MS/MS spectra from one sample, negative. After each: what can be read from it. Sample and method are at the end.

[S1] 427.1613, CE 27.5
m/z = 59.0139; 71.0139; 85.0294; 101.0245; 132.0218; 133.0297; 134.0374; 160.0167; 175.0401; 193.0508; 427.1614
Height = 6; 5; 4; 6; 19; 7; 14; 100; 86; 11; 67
ann = C2H3O2-; C3H3O2-; -; C4H5O3-; -; C8H5O2-; C8H6O2-•; -; C10H7O3-; C10H9O4-; C20H27O10- (precursor)
Which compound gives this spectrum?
Ion C20H27O10-, likely [M-H]- of C20H28O10; structure open. Class: Cinnamic acids and derivatives.

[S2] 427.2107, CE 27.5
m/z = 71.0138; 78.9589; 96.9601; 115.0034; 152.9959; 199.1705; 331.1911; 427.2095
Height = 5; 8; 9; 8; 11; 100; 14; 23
ann = C3H3O2-; O3P-; -; C4H3O4-; C3H6O5P-; C12H23O2-; -; C18H36O9P- (precursor)
What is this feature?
[M-H]- of LPG 12:0, C18H37O9P (rule-based lipid annotation). Branching and the place of the chain on the backbone are not determined.

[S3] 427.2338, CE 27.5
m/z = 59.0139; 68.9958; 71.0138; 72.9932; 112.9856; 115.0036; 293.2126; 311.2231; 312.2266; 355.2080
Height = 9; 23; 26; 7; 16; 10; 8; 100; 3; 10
ann = C2H3O2-; -; C3H3O2-; C2HO3-; -; C4H3O4-; C18H29O3-; C18H31O4-; -; -
What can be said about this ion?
Ion C22H35O8-, likely [M-H]- of C22H36O8; structure open.

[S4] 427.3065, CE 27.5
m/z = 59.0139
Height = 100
ann = C2H3O2-
Identity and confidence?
Composition C24H43O6-; not identified further.

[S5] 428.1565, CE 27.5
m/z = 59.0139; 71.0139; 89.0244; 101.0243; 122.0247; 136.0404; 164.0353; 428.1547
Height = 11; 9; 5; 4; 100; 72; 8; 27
ann = C2H3O2-; C3H3O2-; C3H5O3-; -; C6H4NO2-; C7H6NO2-; C8H6NO3-; C19H26NO10- (precursor)
Annotation?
Ion C19H26NO10-, likely [M-H]- of C19H27NO10; structure open.

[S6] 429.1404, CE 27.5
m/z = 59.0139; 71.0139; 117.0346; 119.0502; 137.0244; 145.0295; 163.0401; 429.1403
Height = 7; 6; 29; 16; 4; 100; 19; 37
ann = C2H3O2-; C3H3O2-; C8H5O-; C8H7O-; -; C9H5O2-; C9H7O3-; C19H25O11- (precursor)
Best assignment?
Ion C19H25O11-, likely [M-H]- of C19H26O11; structure open.
Ranked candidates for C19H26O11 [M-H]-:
  O=C(C=Cc1ccc(O)cc1)OCC1OC(OCC(O)C(O)CO)C(O)C(O)C1O (in silico): 0.09
  O=C(C=Cc1ccc(O)cc1)OC1C(CO)OC(OCC(O)C(O)CO)C(O)C1O (in silico): 0.04
  something else: 0.87

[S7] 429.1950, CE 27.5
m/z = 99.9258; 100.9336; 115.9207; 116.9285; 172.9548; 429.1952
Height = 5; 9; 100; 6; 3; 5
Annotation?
Unknown.

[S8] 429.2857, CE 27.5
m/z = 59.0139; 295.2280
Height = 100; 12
ann = C2H3O2-; C18H31O3-
Best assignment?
Tentative composition C23H41O7-.

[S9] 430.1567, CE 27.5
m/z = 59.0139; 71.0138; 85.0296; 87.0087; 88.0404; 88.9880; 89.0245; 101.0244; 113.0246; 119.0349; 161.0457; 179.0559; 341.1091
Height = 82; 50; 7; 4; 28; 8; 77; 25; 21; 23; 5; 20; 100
ann = C2H3O2-; C3H3O2-; C4H5O2-; C3H3O3-; C3H6NO2-; C2HO4-; C3H5O3-; C4H5O3-; C5H5O3-; C4H7O4-; C6H9O5-; C6H11O6-; C12H21O11-
Which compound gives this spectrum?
Composition C15H28NO13-; not identified further.

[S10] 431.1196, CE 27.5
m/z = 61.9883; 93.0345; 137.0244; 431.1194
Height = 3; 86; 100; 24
ann = -; C6H5O-; C7H5O3-; C18H23O12- (precursor)
Annotation?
Ion C18H23O12-, likely [M-H]- of C18H24O12; structure open.
Ranked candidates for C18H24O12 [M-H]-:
  O=C(OC1OC(COC2OCC(O)C(O)C2O)C(O)C(O)C1O)c1ccc(O)cc1 (in silico): 0.06
  O=C(O)c1ccc(OC2OC(COC3OCC(O)(CO)C3O)C(O)C(O)C2O)cc1: 0.04
  Apiosylglucosyl 4-hydroxybenzoate, O=C(OC1OC(COC2OCC(O)(CO)C2O)C(O)C(O)C1O)c1ccc(O)cc1: 0.04
  O=C(O)c1ccc(OC2OC(COC3OCC(O)C(O)C3O)C(O)C(O)C2O)cc1 (in silico): 0.03
  something else: 0.83

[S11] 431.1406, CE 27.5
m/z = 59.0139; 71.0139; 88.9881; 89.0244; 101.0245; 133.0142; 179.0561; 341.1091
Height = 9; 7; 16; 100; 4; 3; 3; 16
ann = C2H3O2-; C3H3O2-; C2HO4-; C3H5O3-; -; -; -; C12H21O11-
Identity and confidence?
Tentative composition C15H27O14-.

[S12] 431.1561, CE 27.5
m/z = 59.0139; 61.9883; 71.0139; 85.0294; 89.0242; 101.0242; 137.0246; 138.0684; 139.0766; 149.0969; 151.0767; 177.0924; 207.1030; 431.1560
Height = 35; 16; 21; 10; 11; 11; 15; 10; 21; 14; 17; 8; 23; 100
ann = C2H3O2-; -; C3H3O2-; C4H5O2-; C3H5O3-; C4H5O3-; C7H5O3-; C8H10O2-•; C8H11O2-; C10H13O-; C9H11O2-; C11H13O2-; C12H15O3-; C19H27O11- (precursor)
Annotation?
Composition C19H27O11-; not identified further.

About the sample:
Study organism: Zea mays
Mass spectrometer: Q Exactive
Project: Reference metabolome of Zea mays, several tissues, redundant spectra removed
